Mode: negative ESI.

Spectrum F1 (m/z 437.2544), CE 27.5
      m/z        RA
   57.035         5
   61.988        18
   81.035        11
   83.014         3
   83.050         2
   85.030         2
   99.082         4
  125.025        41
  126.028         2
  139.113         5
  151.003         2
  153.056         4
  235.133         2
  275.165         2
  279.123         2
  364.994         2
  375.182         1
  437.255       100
Ion formula C24H37O7-; adduct and structure open. Estimated probability 1.00.
Peak formulas, by exact mass: 437.255 C24H37O7- (precursor); 275.165 C17H23O3-; 153.056 C8H9O3-; 139.113 C9H15O-; 125.025 C6H5O3-; 99.082 C6H11O-; 85.030 C4H5O2-; 83.050 C5H7O-; 83.014 C4H3O2-; 81.035 C5H5O-; 57.035 C3H5O-

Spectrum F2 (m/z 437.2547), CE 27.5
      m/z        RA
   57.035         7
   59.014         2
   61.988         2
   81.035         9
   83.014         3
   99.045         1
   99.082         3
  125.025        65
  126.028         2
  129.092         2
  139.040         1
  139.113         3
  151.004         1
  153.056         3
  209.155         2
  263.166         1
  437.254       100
C24H37O7-; most likely C24H38O7 as [M-H]-. No structure assigned. Estimated probability 0.95.
Peak formulas, by exact mass: 437.254 C24H37O7- (precursor); 153.056 C8H9O3-; 139.113 C9H15O-; 125.025 C6H5O3-; 99.082 C6H11O-; 83.014 C4H3O2-; 81.035 C5H5O-; 57.035 C3H5O-

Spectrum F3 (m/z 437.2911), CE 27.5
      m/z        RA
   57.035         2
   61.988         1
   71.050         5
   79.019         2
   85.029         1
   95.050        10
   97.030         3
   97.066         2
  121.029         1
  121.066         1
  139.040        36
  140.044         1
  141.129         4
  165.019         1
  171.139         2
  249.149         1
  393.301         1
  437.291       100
Ion formula C25H41O6-; adduct and structure open. Estimated probability 1.00.
Peak formulas, by exact mass: 437.291 C25H41O6- (precursor); 171.139 C10H19O2-; 141.129 C9H17O-; 139.040 C7H7O3-; 97.066 C6H9O-; 97.030 C5H5O2-; 95.050 C6H7O-; 79.019 C5H3O-; 71.050 C4H7O-; 57.035 C3H5O-

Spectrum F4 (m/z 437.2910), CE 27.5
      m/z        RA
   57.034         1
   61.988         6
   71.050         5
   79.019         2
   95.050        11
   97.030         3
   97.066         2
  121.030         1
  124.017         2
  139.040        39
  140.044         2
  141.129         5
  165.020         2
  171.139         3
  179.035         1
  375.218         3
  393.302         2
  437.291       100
Ion formula C25H41O6-; adduct and structure open. Estimated probability 1.00.
Peak formulas, by exact mass: 437.291 C25H41O6- (precursor); 393.302 C24H41O4- (loss of CO2); 375.218 C22H31O5- (loss of C3H10O); 171.139 C10H19O2-; 165.020 C8H5O4-; 141.129 C9H17O-; 139.040 C7H7O3-; 97.066 C6H9O-; 97.030 C5H5O2-; 95.050 C6H7O-; 79.019 C5H3O-; 71.050 C4H7O-

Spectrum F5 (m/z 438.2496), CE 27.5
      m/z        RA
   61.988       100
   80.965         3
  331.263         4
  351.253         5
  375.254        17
Ion formula C23H36NO7-; adduct and structure open. Estimated probability 0.93.

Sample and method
Species named by the depositors: Syzygium hancei
Instrument: Q Exactive
Dataset: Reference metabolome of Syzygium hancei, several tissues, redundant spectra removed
